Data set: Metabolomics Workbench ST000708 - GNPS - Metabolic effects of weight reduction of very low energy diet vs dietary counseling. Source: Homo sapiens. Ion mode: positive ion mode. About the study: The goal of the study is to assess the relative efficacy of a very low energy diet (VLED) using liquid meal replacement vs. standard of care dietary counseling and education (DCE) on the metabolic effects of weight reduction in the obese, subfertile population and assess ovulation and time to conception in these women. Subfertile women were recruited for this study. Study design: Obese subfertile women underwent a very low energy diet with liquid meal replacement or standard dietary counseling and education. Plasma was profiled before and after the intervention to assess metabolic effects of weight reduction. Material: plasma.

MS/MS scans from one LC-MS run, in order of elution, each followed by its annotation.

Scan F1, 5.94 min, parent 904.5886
strong (>30%): 627.5327 [C41H71O4+]
medium (5-30%): 904.5878 [precursor] 887.5607 [C47H84O13P+ (loss of NH3)] 341.3044 [C21H41O3+]
Identity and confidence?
C47H87NO13P+; most likely C47H83O13P as [M+NH4]+. No structure assigned. Likely class: Glycerophospholipids. (p = 0.99)

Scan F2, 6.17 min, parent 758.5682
strong (>30%): 758.5649 [precursor] 184.0731 [C5H15NO4P+]
medium (5-30%): 756.1484
weak (<5%): 125.0000 [C2H6O4P+] 496.3367 [C24H51NO7P+] 184.9616 86.0981 185.1674 184.8559 575.4981 502.3271 478.3265 166.0622
Which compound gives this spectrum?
PC 34:2, C42H80NO8P, [M+H]+; phosphatidylcholine by its class-specific fragments.

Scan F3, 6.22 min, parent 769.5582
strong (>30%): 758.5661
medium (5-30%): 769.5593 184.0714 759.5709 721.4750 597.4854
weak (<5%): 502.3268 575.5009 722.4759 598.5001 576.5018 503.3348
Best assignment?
Unassigned.

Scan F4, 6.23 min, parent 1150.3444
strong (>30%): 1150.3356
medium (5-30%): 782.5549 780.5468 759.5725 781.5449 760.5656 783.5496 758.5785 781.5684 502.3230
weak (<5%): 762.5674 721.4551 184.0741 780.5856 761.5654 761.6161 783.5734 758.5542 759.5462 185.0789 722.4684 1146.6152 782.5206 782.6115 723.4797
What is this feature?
Not annotated.

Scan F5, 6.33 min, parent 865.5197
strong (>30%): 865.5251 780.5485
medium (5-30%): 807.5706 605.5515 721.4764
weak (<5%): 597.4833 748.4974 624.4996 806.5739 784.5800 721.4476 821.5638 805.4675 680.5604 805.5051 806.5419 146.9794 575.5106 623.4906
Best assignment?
Unassigned.
